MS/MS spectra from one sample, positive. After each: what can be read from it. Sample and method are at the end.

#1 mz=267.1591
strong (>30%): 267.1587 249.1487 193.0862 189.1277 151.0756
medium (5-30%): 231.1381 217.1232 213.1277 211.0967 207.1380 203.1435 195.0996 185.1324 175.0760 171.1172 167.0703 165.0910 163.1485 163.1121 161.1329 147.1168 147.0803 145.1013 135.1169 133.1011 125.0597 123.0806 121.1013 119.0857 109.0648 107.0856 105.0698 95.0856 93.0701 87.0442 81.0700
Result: Level 3: related to the [M+H]+ ion of Walleminone, C=C1CC(O)C(O)C(C)C(=O)CC2C1CC2(C)C, with +O -H2 (+13.9793 Da). (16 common, 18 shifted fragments) That gives C15H22O4 ([M+H]+). The scaffold is a hypothesis. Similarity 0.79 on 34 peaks. Retention time: 384 s.
Peak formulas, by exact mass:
  81.0700 = C6H9+
  93.0701 = C7H9+
  95.0856 = C7H11+
  105.0698 = C8H9+
  107.0856 = C8H11+
  109.0648 = C7H9O+
  119.0857 = C9H11+
  121.1013 = C9H13+
  123.0806 = C8H11O+
  125.0597 = C7H9O2+
  133.1011 = C10H13+
  135.1169 = C10H15+
  145.1013 = C11H13+
  147.0803 = C10H11O+
  147.1168 = C11H15+
  151.0756 = C9H11O2+
  161.1329 = C12H17+
  163.1121 = C11H15O+
  165.0910 = C10H13O2+
  167.0703 = C9H11O3+
  189.1277 = C13H17O+ loss of C2H6O3
  193.0862 = C11H13O3+ loss of C4H10O
  203.1435 = C14H19O+ loss of CH2O2 + H2O
  207.1380 = C13H19O2+ loss of C2H4O2
  211.0967 = C11H15O4+ loss of C4H8
  231.1381 = C15H19O2+ loss of 2 H2O
  249.1487 = C15H21O3+ loss of H2O
  267.1587 = C15H23O4+ precursor

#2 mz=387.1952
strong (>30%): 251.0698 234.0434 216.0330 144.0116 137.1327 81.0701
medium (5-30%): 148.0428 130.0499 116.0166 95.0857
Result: Likely formula C18H30N2O5S ([M+H]+, ion C18H31N2O5S+). Class: Carboxylic acids and derivatives. Confidence 0.93. Retention time: 425 s.
Peak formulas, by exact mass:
  81.0701 = C6H9+
  95.0857 = C7H11+
  116.0166 = C4H6NOS+
  130.0499 = C5H8NO3+
  137.1327 = C10H17+
  144.0116 = C5H6NO2S+
  148.0428 = C5H10NO2S+
  216.0330 = C8H10NO4S+
  234.0434 = C8H12NO5S+
  251.0698 = C8H15N2O5S+

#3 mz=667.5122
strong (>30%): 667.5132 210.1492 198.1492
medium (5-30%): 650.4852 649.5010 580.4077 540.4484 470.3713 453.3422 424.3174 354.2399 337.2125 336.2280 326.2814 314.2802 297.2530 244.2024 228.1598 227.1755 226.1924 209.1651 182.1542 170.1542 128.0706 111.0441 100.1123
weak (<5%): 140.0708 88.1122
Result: Likely formula C35H66N6O6 ([M+H]+, ion C35H67N6O6+). Confidence 0.96. Retention time: 376 s.
Peak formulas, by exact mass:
  88.1122 = C5H14N+
  100.1123 = C6H14N+
  111.0441 = C6H7O2+
  128.0706 = C6H10NO2+
  140.0708 = C7H10NO2+
  170.1542 = C10H20NO+
  182.1542 = C11H20NO+
  198.1492 = C11H20NO2+
  209.1651 = C12H21N2O+
  210.1492 = C12H20NO2+
  226.1924 = C12H24N3O+
  227.1755 = C12H23N2O2+
  228.1598 = C12H22NO3+
  244.2024 = C12H26N3O2+
  314.2802 = C17H36N3O2+
  326.2814 = C18H36N3O2+
  336.2280 = C18H30N3O3+
  337.2125 = C18H29N2O4+
  354.2399 = C18H32N3O4+
  424.3174 = C23H42N3O4+
  470.3713 = C24H48N5O4+
  540.4484 = C29H58N5O4+
  580.4077 = C30H54N5O6+ loss of C5H13N
  649.5010 = C35H65N6O5+ loss of H2O
  650.4852 = C35H64N5O6+ loss of NH3
  667.5132 = C35H67N6O6+ precursor

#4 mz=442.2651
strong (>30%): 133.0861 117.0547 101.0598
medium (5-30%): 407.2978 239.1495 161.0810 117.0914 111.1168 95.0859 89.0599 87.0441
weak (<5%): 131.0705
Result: Likely formula C19H36O10 ([M+NH4]+, ion C19H40NO10+). Confidence 0.95. Retention time: 400 s.
Peak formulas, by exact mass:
  87.0441 = C4H7O2+
  89.0599 = C4H9O2+
  95.0859 = C7H11+
  101.0598 = C5H9O2+
  111.1168 = C8H15+
  117.0547 = C5H9O3+
  117.0914 = C6H13O2+
  131.0705 = C6H11O3+
  133.0861 = C6H13O3+
  161.0810 = C7H13O4+
  239.1495 = C10H23O6+

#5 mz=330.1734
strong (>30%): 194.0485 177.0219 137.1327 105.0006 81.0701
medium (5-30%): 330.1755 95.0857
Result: Level 3: related to the [M+H]+ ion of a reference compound, C=CCSCC(NCC=C(C)CCC=C(C)C)C(=O)O, with +O2 (+31.9898 Da). (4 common, 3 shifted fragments) Formula C16H27NO4S, [M+H]+. Probably two more oxygens; the site is not known. The formula is firmer than the structure. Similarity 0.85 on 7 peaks. Retention time: 427 s.
Peak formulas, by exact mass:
  81.0701 = C6H9+
  95.0857 = C7H11+
  105.0006 = C3H5O2S+
  137.1327 = C10H17+
  177.0219 = C6H9O4S+
  194.0485 = C6H12NO4S+
  330.1755 = C16H28NO4S+ precursor

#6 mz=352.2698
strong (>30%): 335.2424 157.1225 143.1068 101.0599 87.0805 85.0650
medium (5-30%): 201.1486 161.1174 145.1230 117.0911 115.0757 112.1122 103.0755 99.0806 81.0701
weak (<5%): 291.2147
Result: The ion is C17H38NO6+. Class: Organooxygen compounds. Confidence 0.99. Retention time: 446 s.
Peak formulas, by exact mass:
  81.0701 = C6H9+
  85.0650 = C5H9O+
  87.0805 = C5H11O+
  99.0806 = C6H11O+
  101.0599 = C5H9O2+
  103.0755 = C5H11O2+
  115.0757 = C6H11O2+
  117.0911 = C6H13O2+
  143.1068 = C8H15O2+
  145.1230 = C8H17O2+
  157.1225 = C9H17O2+
  161.1174 = C8H17O3+
  335.2424 = C17H35O6+ loss of NH3

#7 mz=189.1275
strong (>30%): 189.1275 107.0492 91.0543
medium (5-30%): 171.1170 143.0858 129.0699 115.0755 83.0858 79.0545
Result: C13H16O, seen as [M+H]+. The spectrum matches Cyclohexylphenylketone, O=C(c1ccccc1)C1CCCCC1 (MSI level 2). Retention time: 441 s.
Peak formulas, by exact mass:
  79.0545 = C6H7+
  83.0858 = C6H11+
  91.0543 = C7H7+ loss of C6H10O
  107.0492 = C7H7O+ loss of C6H10
  129.0699 = C10H9+ loss of C3H8O
  143.0858 = C11H11+ loss of C2H6O
  171.1170 = C13H15+ loss of H2O
  189.1275 = C13H17O+ precursor

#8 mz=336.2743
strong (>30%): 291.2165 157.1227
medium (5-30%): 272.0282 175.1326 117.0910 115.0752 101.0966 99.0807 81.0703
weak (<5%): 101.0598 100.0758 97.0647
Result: The ion is C17H38NO5+. Confidence 0.98. Retention time: 443 s.
Peak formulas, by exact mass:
  81.0703 = C6H9+
  97.0647 = C6H9O+
  99.0807 = C6H11O+
  101.0598 = C5H9O2+
  101.0966 = C6H13O+
  115.0752 = C6H11O2+
  117.0910 = C6H13O2+
  157.1227 = C9H17O2+
  175.1326 = C9H19O3+
  291.2165 = C15H31O5+ loss of C2H7N

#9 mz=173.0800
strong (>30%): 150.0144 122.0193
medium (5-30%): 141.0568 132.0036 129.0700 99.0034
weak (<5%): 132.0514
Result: No annotation. Retention time: 440 s.

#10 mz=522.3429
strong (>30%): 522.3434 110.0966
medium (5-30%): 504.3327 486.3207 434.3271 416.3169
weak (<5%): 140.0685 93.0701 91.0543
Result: The ion is C29H48NO7+. Confidence 0.99. Retention time: 418 s.
Peak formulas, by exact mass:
  91.0543 = C7H7+
  93.0701 = C7H9+
  110.0966 = C7H12N+
  416.3169 = C26H42NO3+
  434.3271 = C26H44NO4+ loss of C3H4O3
  486.3207 = C29H44NO5+ loss of 2 H2O
  504.3327 = C29H46NO6+ loss of H2O
  522.3434 = C29H48NO7+ precursor

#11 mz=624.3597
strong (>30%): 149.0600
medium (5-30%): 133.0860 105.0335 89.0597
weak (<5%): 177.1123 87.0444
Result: Likely formula C29H50O13 ([M+NH4]+, ion C29H54NO13+). Confidence 0.98. Retention time: 430 s.
Possible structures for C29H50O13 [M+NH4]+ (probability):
  21% O=C(OCCOCCOCCOCCOCCOCCOCCOCCOCCOCCOCCO)c1ccccc1 (in silico)
  79% not listed
Peak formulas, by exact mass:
  87.0444 = C4H7O2+
  89.0597 = C4H9O2+
  105.0335 = C7H5O+
  133.0860 = C6H13O3+
  149.0600 = C9H9O2+
  177.1123 = C8H17O4+

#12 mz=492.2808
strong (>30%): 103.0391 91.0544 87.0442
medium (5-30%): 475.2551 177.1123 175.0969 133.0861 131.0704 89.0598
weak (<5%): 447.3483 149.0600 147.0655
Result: Likely formula C23H38O10 ([M+NH4]+, ion C23H42NO10+). Confidence 0.95. Retention time: 418 s.
Possible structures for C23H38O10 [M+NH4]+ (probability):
  18% O=C(O)COCCOCCOCCOCCOCCOCCOCCOCc1ccccc1
  15% O=C(COCCOCCOCCOCCOCCOCCOCCO)OCc1ccccc1 (in silico)
  67% not listed
Peak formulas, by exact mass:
  87.0442 = C4H7O2+
  89.0598 = C4H9O2+
  91.0544 = C7H7+
  103.0391 = C4H7O3+
  131.0704 = C6H11O3+
  133.0861 = C6H13O3+
  147.0655 = C6H11O4+
  149.0600 = C9H9O2+
  175.0969 = C8H15O4+
  177.1123 = C8H17O4+
  475.2551 = C23H39O10+ loss of NH3

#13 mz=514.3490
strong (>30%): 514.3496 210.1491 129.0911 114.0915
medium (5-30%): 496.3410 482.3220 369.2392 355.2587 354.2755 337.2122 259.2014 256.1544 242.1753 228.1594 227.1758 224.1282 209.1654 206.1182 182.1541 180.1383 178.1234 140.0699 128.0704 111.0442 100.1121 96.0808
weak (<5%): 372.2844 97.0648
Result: Likely formula C26H47N3O7 ([M+H]+, ion C26H48N3O7+). Class: Fatty Acyls. Confidence 1.00. Retention time: 395 s.
Possible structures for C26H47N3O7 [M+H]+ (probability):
  46% COC(=O)CCCCCNC(=O)CCCCCNC(=O)CCCCCNC(=O)CCCCC(=O)OC
  54% not listed
Peak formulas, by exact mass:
  96.0808 = C6H10N+
  97.0648 = C6H9O+
  100.1121 = C6H14N+
  111.0442 = C6H7O2+
  114.0915 = C6H12NO+
  128.0704 = C6H10NO2+
  129.0911 = C7H13O2+
  140.0699 = C7H10NO2+
  178.1234 = C11H16NO+
  180.1383 = C11H18NO+
  182.1541 = C11H20NO+
  206.1182 = C12H16NO2+
  209.1654 = C12H21N2O+
  210.1491 = C12H20NO2+
  224.1282 = C12H18NO3+
  227.1758 = C12H23N2O2+
  228.1594 = C12H22NO3+
  242.1753 = C13H24NO3+
  256.1544 = C13H22NO4+
  259.2014 = C13H27N2O3+
  337.2122 = C18H29N2O4+
  354.2755 = C19H36N3O3+
  355.2587 = C19H35N2O4+
  369.2392 = C19H33N2O5+
  482.3220 = C25H44N3O6+ loss of CH4O
  514.3496 = C26H48N3O7+ precursor

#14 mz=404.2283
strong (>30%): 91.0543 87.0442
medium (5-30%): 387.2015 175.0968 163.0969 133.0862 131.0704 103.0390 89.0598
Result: Likely formula C19H30O8 ([M+NH4]+, ion C19H34NO8+). Class: Benzene and substituted derivatives. Confidence 0.79. Retention time: 402 s.
Possible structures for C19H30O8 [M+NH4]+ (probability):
  34% O=C(COCCOCCOCCOCCOCCO)OCc1ccccc1
  28% O=C(O)COCCOCCOCCOCCOCCOCc1ccccc1
  38% not listed
Peak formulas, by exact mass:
  87.0442 = C4H7O2+
  89.0598 = C4H9O2+
  91.0543 = C7H7+
  103.0390 = C4H7O3+
  131.0704 = C6H11O3+
  133.0862 = C6H13O3+
  163.0969 = C7H15O4+
  175.0968 = C8H15O4+
  387.2015 = C19H31O8+ loss of NH3

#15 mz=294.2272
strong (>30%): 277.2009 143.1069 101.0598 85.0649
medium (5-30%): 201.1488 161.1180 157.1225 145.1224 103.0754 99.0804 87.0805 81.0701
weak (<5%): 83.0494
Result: Likely formula C14H28O5 ([M+NH4]+, ion C14H32NO5+). Confidence 0.98. Retention time: 387 s.
Peak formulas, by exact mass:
  81.0701 = C6H9+
  83.0494 = C5H7O+
  85.0649 = C5H9O+
  87.0805 = C5H11O+
  99.0804 = C6H11O+
  101.0598 = C5H9O2+
  103.0754 = C5H11O2+
  143.1069 = C8H15O2+
  145.1224 = C8H17O2+
  157.1225 = C9H17O2+
  161.1180 = C8H17O3+
  201.1488 = C11H21O3+ loss of C3H11NO2
  277.2009 = C14H29O5+ loss of NH3

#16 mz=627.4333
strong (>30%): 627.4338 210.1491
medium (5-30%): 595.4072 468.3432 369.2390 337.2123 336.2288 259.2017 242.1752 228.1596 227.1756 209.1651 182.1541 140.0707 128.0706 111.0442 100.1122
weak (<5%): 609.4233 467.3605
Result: Likely formula C32H58N4O8 ([M+H]+, ion C32H59N4O8+). Class: Fatty Acyls. Confidence 0.99. Retention time: 399 s.
Peak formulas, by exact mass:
  100.1122 = C6H14N+
  111.0442 = C6H7O2+
  128.0706 = C6H10NO2+
  140.0707 = C7H10NO2+
  182.1541 = C11H20NO+
  209.1651 = C12H21N2O+
  210.1491 = C12H20NO2+
  227.1756 = C12H23N2O2+
  228.1596 = C12H22NO3+
  242.1752 = C13H24NO3+
  259.2017 = C13H27N2O3+
  336.2288 = C18H30N3O3+
  337.2123 = C18H29N2O4+
  369.2390 = C19H33N2O5+
  467.3605 = C25H47N4O4+
  468.3432 = C25H46N3O5+
  595.4072 = C31H55N4O7+ loss of CH4O
  609.4233 = C32H57N4O7+ loss of H2O
  627.4338 = C32H59N4O8+ precursor

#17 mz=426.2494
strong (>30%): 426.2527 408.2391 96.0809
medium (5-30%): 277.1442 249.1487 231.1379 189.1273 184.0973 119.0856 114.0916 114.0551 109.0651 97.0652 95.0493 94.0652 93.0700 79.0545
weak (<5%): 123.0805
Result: The ion is C22H36NO7+. Confidence 0.93. Retention time: 366 s.
Peak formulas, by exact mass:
  79.0545 = C6H7+
  93.0700 = C7H9+
  94.0652 = C6H8N+
  95.0493 = C6H7O+
  96.0809 = C6H10N+
  97.0652 = C6H9O+
  109.0651 = C7H9O+
  114.0551 = C5H8NO2+
  114.0916 = C6H12NO+
  119.0856 = C9H11+
  123.0805 = C8H11O+
  184.0973 = C9H14NO3+
  189.1273 = C13H17O+
  231.1379 = C15H19O2+
  249.1487 = C15H21O3+
  277.1442 = C16H21O4+
  408.2391 = C22H34NO6+ loss of H2O
  426.2527 = C22H36NO7+ precursor

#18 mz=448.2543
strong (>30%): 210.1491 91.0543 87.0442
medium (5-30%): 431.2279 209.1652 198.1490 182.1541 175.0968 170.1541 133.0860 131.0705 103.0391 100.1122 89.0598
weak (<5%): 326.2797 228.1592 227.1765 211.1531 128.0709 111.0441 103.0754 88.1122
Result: Best ion formula, uncertain: C21H38NO9+. Confidence 0.84. Retention time: 411 s.
Peak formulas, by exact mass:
  87.0442 = C4H7O2+
  89.0598 = C4H9O2+
  91.0543 = C7H7+
  103.0391 = C4H7O3+
  103.0754 = C5H11O2+
  111.0441 = C6H7O2+
  131.0705 = C6H11O3+
  133.0860 = C6H13O3+
  170.1541 = C10H20NO+
  175.0968 = C8H15O4+
  182.1541 = C11H20NO+
  198.1490 = C11H20NO2+
  210.1491 = C12H20NO2+
  228.1592 = C12H22NO3+
  431.2279 = C21H35O9+ loss of NH3

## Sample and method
Organism or sample type: Pseudo-nitzschia subpacifica
MS platform: Q-Exactive
Study design: Untargeted metabolomics of dissolved organic matter from cultures of five Pseudo-nitzschia species and from coastal seawater samples. Cultures were sampled as filtered (DOM) or unfiltered material, alongside culture medium and procedure blanks.
Sample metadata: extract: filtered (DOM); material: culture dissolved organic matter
Dataset: Pseudonitzschia Metabolomes
Repository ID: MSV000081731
